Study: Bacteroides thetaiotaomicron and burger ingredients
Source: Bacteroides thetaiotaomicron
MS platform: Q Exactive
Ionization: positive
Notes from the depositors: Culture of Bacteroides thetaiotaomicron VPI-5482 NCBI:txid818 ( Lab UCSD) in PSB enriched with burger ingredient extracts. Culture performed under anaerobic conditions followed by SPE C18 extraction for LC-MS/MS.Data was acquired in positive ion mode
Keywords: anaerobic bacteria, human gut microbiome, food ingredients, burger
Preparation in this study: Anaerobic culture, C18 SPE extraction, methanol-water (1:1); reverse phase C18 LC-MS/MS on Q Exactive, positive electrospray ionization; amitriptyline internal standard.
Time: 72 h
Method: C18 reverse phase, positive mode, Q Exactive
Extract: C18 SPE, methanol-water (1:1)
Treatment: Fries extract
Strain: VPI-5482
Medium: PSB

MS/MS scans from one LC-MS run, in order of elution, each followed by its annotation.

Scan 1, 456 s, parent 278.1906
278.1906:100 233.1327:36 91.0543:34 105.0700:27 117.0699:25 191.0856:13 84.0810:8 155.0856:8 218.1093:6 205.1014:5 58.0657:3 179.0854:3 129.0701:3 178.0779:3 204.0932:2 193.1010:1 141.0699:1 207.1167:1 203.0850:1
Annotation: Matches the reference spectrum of Amitriptyline. Formula C20H23N, ion [M+H]+, structure c12ccccc1C(=CCCN(C)C)c1ccccc1CC2.
Peak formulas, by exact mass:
  58.0657 = C3H8N+ dimethyliminium
  84.0810 = C5H10N+ (C15H14 lost)
  91.0543 = C7H7+ benzyl/tropylium
  105.0700 = C8H9+ (C12H15N lost)
  117.0699 = C9H9+ (C11H15N lost)
  129.0701 = C10H9+ (C10H15N lost)
  141.0699 = C11H9+ (C9H15N lost)
  155.0856 = C12H11+ (C8H13N lost)
  179.0854 = C14H11+ (C6H13N lost)
  191.0856 = C15H11+ (C5H13N lost)
  193.1010 = C15H13+ (C5H11N lost)
  205.1014 = C16H13+ from *C=C1c2ccccc2CCc2ccccc21
  207.1167 = C16H15+ from *C=C1c2ccccc2CCc2ccccc21
  218.1093 = C17H14+•
  233.1327 = C18H17+ (C2H7N lost)
  278.1906 = precursor

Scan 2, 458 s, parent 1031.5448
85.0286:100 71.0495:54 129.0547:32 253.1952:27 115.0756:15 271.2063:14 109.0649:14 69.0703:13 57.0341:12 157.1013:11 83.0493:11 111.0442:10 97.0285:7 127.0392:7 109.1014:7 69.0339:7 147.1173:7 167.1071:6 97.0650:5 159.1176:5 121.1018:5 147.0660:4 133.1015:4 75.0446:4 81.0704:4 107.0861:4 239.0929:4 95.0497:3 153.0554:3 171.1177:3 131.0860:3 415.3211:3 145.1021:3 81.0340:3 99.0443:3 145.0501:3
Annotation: Ion formula C51H83O21+; adduct and structure open. Estimated probability 1.00.
Peak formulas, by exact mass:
  57.0341 = C3H5O+
  69.0339 = C4H5O+
  69.0703 = C5H9+
  71.0495 = C4H7O+
  75.0446 = C3H7O2+
  83.0493 = C5H7O+
  85.0286 = C4H5O2+
  97.0285 = C5H5O2+
  97.0650 = C6H9O+
  109.0649 = C7H9O+
  109.1014 = C8H13+
  111.0442 = C6H7O2+
  115.0756 = C6H11O2+
  121.1018 = C9H13+
  127.0392 = C6H7O3+
  129.0547 = C6H9O3+
  133.1015 = C10H13+
  147.0660 = C6H11O4+
  147.1173 = C11H15+
  157.1013 = C12H13+
  159.1176 = C12H15+
  167.1071 = C10H15O2+
  253.1952 = C19H25+
  271.2063 = C19H27O+

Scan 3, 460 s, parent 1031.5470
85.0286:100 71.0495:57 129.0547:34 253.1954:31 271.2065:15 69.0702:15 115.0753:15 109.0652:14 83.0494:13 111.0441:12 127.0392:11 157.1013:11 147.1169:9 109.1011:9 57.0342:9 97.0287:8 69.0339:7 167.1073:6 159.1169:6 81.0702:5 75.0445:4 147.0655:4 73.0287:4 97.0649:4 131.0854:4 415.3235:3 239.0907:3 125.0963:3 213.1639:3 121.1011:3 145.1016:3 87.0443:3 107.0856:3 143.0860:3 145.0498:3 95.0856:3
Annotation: Ion formula C51H83O21+; adduct and structure open. Likely class: Steroids and steroid derivatives. Estimated probability 1.00.
Peak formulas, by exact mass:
  57.0342 = C3H5O+
  69.0339 = C4H5O+
  69.0702 = C5H9+
  71.0495 = C4H7O+
  75.0445 = C3H7O2+
  81.0702 = C6H9+
  83.0494 = C5H7O+
  85.0286 = C4H5O2+
  97.0287 = C5H5O2+
  109.0652 = C7H9O+
  109.1011 = C8H13+
  111.0441 = C6H7O2+
  115.0753 = C6H11O2+
  127.0392 = C6H7O3+
  129.0547 = C6H9O3+
  147.1169 = C11H15+
  157.1013 = C12H13+
  159.1169 = C12H15+
  167.1073 = C10H15O2+
  253.1954 = C19H25+
  271.2065 = C19H27O+

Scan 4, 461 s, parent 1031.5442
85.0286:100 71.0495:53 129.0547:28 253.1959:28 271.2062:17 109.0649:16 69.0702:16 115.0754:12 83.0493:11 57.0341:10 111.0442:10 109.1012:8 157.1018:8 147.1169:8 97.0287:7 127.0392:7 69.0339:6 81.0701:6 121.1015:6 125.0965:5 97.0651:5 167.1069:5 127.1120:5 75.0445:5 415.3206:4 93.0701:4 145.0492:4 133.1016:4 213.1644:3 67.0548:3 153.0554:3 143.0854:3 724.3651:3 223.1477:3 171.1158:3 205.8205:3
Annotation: Ion formula C51H83O21+; adduct and structure open. Estimated probability 1.00.
Peak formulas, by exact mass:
  57.0341 = C3H5O+
  69.0339 = C4H5O+
  69.0702 = C5H9+
  71.0495 = C4H7O+
  75.0445 = C3H7O2+
  81.0701 = C6H9+
  83.0493 = C5H7O+
  85.0286 = C4H5O2+
  97.0287 = C5H5O2+
  97.0651 = C6H9O+
  109.0649 = C7H9O+
  109.1012 = C8H13+
  111.0442 = C6H7O2+
  115.0754 = C6H11O2+
  121.1015 = C9H13+
  125.0965 = C8H13O+
  127.0392 = C6H7O3+
  127.1120 = C8H15O+
  129.0547 = C6H9O3+
  147.1169 = C11H15+
  157.1018 = C12H13+
  167.1069 = C10H15O2+
  253.1959 = C19H25+
  271.2062 = C19H27O+
  415.3206 = C27H43O3+

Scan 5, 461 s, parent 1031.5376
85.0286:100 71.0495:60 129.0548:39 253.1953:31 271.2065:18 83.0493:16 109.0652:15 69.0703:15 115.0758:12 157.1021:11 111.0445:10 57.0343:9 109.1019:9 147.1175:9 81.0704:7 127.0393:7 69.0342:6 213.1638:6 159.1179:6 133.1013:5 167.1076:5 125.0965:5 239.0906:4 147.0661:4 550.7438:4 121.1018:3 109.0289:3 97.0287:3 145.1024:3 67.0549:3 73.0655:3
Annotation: Ion formula C51H83O21+; adduct and structure open. Likely class: Steroids and steroid derivatives. Estimated probability 1.00.
Peak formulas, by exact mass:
  57.0343 = C3H5O+
  69.0342 = C4H5O+
  69.0703 = C5H9+
  71.0495 = C4H7O+
  81.0704 = C6H9+
  83.0493 = C5H7O+
  85.0286 = C4H5O2+
  109.0652 = C7H9O+
  109.1019 = C8H13+
  111.0445 = C6H7O2+
  115.0758 = C6H11O2+
  125.0965 = C8H13O+
  127.0393 = C6H7O3+
  129.0548 = C6H9O3+
  133.1013 = C10H13+
  147.1175 = C11H15+
  157.1021 = C12H13+
  159.1179 = C12H15+
  167.1076 = C10H15O2+
  213.1638 = C16H21+
  239.0906 = C12H15O5+
  253.1953 = C19H25+
  271.2065 = C19H27O+

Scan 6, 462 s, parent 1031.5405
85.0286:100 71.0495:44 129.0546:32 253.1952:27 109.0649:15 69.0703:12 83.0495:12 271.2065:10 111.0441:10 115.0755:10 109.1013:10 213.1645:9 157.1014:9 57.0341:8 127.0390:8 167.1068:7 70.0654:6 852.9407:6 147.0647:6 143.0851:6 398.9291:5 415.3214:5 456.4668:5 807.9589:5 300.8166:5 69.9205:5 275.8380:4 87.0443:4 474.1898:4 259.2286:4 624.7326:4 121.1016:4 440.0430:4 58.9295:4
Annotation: Ion formula C51H83O21+; adduct and structure open. Likely class: Steroids and steroid derivatives. Estimated probability 1.00.
Peak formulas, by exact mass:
  57.0341 = C3H5O+
  69.0703 = C5H9+
  71.0495 = C4H7O+
  83.0495 = C5H7O+
  85.0286 = C4H5O2+
  87.0443 = C4H7O2+
  109.0649 = C7H9O+
  109.1013 = C8H13+
  111.0441 = C6H7O2+
  115.0755 = C6H11O2+
  121.1016 = C9H13+
  127.0390 = C6H7O3+
  129.0546 = C6H9O3+
  143.0851 = C11H11+
  147.0647 = C6H11O4+
  157.1014 = C12H13+
  167.1068 = C10H15O2+
  213.1645 = C16H21+
  253.1952 = C19H25+
  271.2065 = C19H27O+
  415.3214 = C27H43O3+

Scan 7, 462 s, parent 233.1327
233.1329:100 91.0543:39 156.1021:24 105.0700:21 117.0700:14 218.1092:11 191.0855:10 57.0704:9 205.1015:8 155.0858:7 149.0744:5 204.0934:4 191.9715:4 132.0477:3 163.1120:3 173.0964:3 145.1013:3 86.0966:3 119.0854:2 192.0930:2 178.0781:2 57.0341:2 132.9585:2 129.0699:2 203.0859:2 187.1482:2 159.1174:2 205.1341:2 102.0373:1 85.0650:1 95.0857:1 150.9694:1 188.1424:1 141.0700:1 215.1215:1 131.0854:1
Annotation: Ion formula C18H17+; adduct and structure open. Estimated probability 0.97.
Peak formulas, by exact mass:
  57.0704 = C4H9+ (C14H8 lost)
  91.0543 = C7H7+ (C11H10 lost)
  105.0700 = C8H9+ (C10H8 lost)
  117.0700 = C9H9+ (C9H8 lost)
  119.0854 = C9H11+ (C9H6 lost)
  129.0699 = C10H9+ (C8H8 lost)
  145.1013 = C11H13+ (C7H4 lost)
  155.0858 = C12H11+ (C6H6 lost)
  191.0855 = C15H11+ (C3H6 lost)
  203.0859 = C16H11+ (C2H6 lost)
  204.0934 = C16H12+•
  205.1015 = C16H13+ (C2H4 lost)
  218.1092 = C17H14+•
  233.1329 = precursor

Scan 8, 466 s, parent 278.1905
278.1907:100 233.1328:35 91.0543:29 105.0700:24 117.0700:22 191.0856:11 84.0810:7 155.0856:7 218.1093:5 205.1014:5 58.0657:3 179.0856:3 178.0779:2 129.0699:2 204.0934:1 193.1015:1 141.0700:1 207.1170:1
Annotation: Putatively Amitriptyline (C20H23N, [M+H]+): CN(C)CCC=C1c2ccccc2CCc2ccccc21.
Peak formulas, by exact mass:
  58.0657 = C3H8N+ dimethyliminium
  84.0810 = C5H10N+ (C15H14 lost)
  91.0543 = C7H7+ benzyl/tropylium
  105.0700 = C8H9+ (C12H15N lost)
  117.0700 = C9H9+ (C11H15N lost)
  129.0699 = C10H9+ (C10H15N lost)
  155.0856 = C12H11+ (C8H13N lost)
  179.0856 = C14H11+ (C6H13N lost)
  191.0856 = C15H11+ (C5H13N lost)
  193.1015 = C15H13+ (C5H11N lost)
  205.1014 = C16H13+ from *C=C1c2ccccc2CCc2ccccc21
  218.1093 = C17H14+•
  233.1328 = C18H17+ (C2H7N lost)
  278.1907 = precursor

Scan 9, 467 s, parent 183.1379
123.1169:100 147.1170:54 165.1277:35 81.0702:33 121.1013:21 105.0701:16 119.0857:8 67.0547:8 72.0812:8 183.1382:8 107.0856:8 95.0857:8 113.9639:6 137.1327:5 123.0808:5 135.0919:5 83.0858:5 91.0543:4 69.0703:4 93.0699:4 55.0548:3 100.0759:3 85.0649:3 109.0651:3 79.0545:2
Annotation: Ion formula C11H19O2+; adduct and structure open. Estimated probability 1.00.
Peak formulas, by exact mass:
  67.0547 = C5H7+ (C6H12O2 lost)
  81.0702 = C6H9+ (C5H10O2 lost)
  83.0858 = C6H11+ (C5H8O2 lost)
  91.0543 = C7H7+ (C4H12O2 lost)
  95.0857 = C7H11+ (C4H8O2 lost)
  105.0701 = C8H9+ (C3H10O2 lost)
  107.0856 = C8H11+ (C3H8O2 lost)
  119.0857 = C9H11+ (C2H8O2 lost)
  121.1013 = C9H13+ (C2H6O2 lost)
  123.0808 = C8H11O+ (C3H8O lost)
  123.1169 = C9H15+ (C2H4O2 lost)
  137.1327 = C10H17+ (CH2O2 lost)
  147.1170 = C11H15+ (2 H2O lost)
  165.1277 = C11H17O+ (H2O lost)
  183.1382 = precursor

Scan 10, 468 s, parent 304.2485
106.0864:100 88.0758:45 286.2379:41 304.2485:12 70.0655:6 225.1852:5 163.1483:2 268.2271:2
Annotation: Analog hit: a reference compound | O=C(CCCCCCCCCO)N(CCO)CCO | [M+H]+ | delta +28.0313 | +C2H4. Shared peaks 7, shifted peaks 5. That gives C16H33NO4 ([M+H]+). Reads as C2H4 more (chain two carbons longer, or two methyls). The link is tentative.
Peak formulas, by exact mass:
  70.0655 = C4H8N+
  88.0758 = C4H10NO+
  106.0864 = C4H12NO2+ (C12H22O2 lost)
  163.1483 = C12H19+ (C4H15NO4 lost)
  268.2271 = C16H30NO2+ (2 H2O lost)
  286.2379 = C16H32NO3+ (H2O lost)
  304.2485 = precursor

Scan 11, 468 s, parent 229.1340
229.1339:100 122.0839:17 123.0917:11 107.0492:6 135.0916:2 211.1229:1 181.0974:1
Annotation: Likely formula C14H16N2O ([M+H]+, ion C14H17N2O+). Estimated probability 0.98.
Peak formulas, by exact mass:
  107.0492 = C7H7O+ (C7H10N2 lost)
  122.0839 = C7H10N2+•
  123.0917 = C7H11N2+ (C7H6O lost)
  135.0916 = C8H11N2+ (C6H6O lost)
  211.1229 = C14H15N2+ (H2O lost)
  229.1339 = precursor

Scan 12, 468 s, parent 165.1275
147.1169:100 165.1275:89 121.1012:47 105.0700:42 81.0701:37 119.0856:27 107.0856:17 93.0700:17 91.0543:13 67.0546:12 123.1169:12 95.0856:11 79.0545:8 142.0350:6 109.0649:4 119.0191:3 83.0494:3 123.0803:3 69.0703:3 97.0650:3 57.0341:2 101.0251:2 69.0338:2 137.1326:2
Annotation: Ion formula C11H17O+; adduct and structure open. Estimated probability 1.00.
Peak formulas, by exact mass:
  67.0546 = C5H7+ (C6H10O lost)
  79.0545 = C6H7+ (C5H10O lost)
  81.0701 = C6H9+ (C5H8O lost)
  91.0543 = C7H7+ (C4H10O lost)
  93.0700 = C7H9+ (C4H8O lost)
  95.0856 = C7H11+ (C4H6O lost)
  105.0700 = C8H9+ (C3H8O lost)
  107.0856 = C8H11+ (C3H6O lost)
  119.0856 = C9H11+ (C2H6O lost)
  121.1012 = C9H13+ (C2H4O lost)
  123.1169 = C9H15+ (C2H2O lost)
  147.1169 = C11H15+ (H2O lost)
  165.1275 = precursor

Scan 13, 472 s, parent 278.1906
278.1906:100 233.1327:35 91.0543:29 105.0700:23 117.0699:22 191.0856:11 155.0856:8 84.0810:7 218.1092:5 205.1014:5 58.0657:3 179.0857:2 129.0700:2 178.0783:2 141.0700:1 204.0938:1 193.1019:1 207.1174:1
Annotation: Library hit: Amitriptyline; C20H23N; [M+H]+; CN(C)CCC=C1c2ccccc2CCc2ccccc21.
Peak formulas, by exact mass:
  58.0657 = C3H8N+ dimethyliminium
  84.0810 = C5H10N+ (C15H14 lost)
  91.0543 = C7H7+ benzyl/tropylium
  105.0700 = C8H9+ (C12H15N lost)
  117.0699 = C9H9+ (C11H15N lost)
  129.0700 = C10H9+ (C10H15N lost)
  141.0700 = C11H9+ (C9H15N lost)
  155.0856 = C12H11+ (C8H13N lost)
  179.0857 = C14H11+ (C6H13N lost)
  191.0856 = C15H11+ (C5H13N lost)
  193.1019 = C15H13+ (C5H11N lost)
  205.1014 = C16H13+ from *C=C1c2ccccc2CCc2ccccc21
  207.1174 = C16H15+ from *C=C1c2ccccc2CCc2ccccc21
  218.1092 = C17H14+•
  233.1327 = C18H17+ (C2H7N lost)
  278.1906 = precursor

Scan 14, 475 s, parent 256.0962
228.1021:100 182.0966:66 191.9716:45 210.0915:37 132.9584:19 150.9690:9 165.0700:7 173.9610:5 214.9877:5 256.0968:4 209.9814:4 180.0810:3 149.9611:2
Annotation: Ion formula C15H14NO3+; adduct and structure open. Estimated probability 0.99.
Possible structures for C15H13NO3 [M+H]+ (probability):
  O=Cc1ccc2n1C(Cc1ccccc1)C(=O)OC2 (0.38)
  other (0.62)
Peak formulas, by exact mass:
  165.0700 = C13H9+ (C2H5NO3 lost)
  182.0966 = C13H12N+ (C2H2O3 lost)
  210.0915 = C14H12NO+ (CH2O2 lost)
  228.1021 = C14H14NO2+ (CO lost)
  256.0968 = precursor

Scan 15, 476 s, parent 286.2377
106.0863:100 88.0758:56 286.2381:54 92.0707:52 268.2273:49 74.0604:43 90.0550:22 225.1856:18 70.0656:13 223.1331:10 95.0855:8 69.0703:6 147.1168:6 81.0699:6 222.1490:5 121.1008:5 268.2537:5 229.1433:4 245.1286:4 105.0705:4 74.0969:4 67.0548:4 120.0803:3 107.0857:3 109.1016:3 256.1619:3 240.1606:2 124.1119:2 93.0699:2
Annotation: Ion formula C16H32NO3+; adduct and structure open. Estimated probability 0.99.
Peak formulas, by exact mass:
  69.0703 = C5H9+
  70.0656 = C4H8N+
  74.0604 = C3H8NO+
  81.0699 = C6H9+
  88.0758 = C4H10NO+ (C12H22O2 lost)
  90.0550 = C3H8NO2+ (C13H24O lost)
  92.0707 = C3H10NO2+ (C13H22O lost)
  95.0855 = C7H11+ (C9H21NO3 lost)
  106.0863 = C4H12NO2+ (C12H20O lost)
  121.1008 = C9H13+ (C7H19NO3 lost)
  147.1168 = C11H15+ (C5H17NO3 lost)
  225.1856 = C14H25O2+ (C2H7NO lost)
  268.2273 = C16H30NO2+ (H2O lost)
  286.2381 = precursor

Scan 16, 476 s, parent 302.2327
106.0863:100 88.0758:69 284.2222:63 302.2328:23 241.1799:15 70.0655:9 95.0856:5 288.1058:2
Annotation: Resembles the [M+H]+ spectrum of Lauryl diethanolamide (CCCCCCCCCCCC(=O)N(CCO)CCO, m/z 288.2533); the precursor differs by +O -H2. (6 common, 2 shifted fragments) So [M+H]+ of C16H31NO4. Probably CH2 oxidized to a carbonyl; the site is not known. The scaffold is a hypothesis.
Peak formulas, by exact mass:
  70.0655 = C4H8N+
  88.0758 = C4H10NO+
  95.0856 = C7H11+
  106.0863 = C4H12NO2+ (C12H20O2 lost)
  241.1799 = C14H25O3+ (C2H7NO lost)
  284.2222 = C16H30NO3+ (H2O lost)
  302.2328 = precursor

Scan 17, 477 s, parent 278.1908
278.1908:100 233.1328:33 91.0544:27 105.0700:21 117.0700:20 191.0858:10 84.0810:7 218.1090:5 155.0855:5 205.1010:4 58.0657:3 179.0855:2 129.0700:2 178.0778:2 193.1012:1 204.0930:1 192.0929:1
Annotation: Level 2: Amitriptyline | C20H23N | [M+H]+ | CN(C)CCC=C1c2ccccc2CCc2ccccc21.
Peak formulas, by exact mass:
  58.0657 = C3H8N+ dimethyliminium
  84.0810 = C5H10N+ (C15H14 lost)
  91.0544 = C7H7+ benzyl/tropylium
  105.0700 = C8H9+ (C12H15N lost)
  117.0700 = C9H9+ (C11H15N lost)
  129.0700 = C10H9+ (C10H15N lost)
  155.0855 = C12H11+ (C8H13N lost)
  179.0855 = C14H11+ (C6H13N lost)
  191.0858 = C15H11+ (C5H13N lost)
  193.1012 = C15H13+ (C5H11N lost)
  205.1010 = C16H13+ from *C=C1c2ccccc2CCc2ccccc21
  218.1090 = C17H14+•
  233.1328 = C18H17+ (C2H7N lost)
  278.1908 = precursor

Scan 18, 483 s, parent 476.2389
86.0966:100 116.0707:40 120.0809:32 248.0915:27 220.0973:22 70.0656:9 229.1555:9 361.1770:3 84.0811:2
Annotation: Likely formula C24H33N3O7 ([M+H]+, ion C24H34N3O7+). Likely class: Carboxylic acids and derivatives. Estimated probability 1.00.
Possible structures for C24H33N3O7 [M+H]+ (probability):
  CC(C)CC(NC(=O)C(Cc1ccccc1)NC(=O)CCC(=O)O)C(=O)N1CCCC1C(=O)O (in silico) (0.13)
  CCC(C)C(NC(=O)C(Cc1ccccc1)NC(=O)CCC(=O)O)C(=O)N1CCCC1C(=O)O (in silico) (0.10)
  other (0.77)
Peak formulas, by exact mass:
  70.0656 = C4H8N+
  86.0966 = C5H12N+
  116.0707 = C5H10NO2+
  120.0809 = C8H10N+
  220.0973 = C12H14NO3+
  229.1555 = C11H21N2O3+
  248.0915 = C13H14NO4+
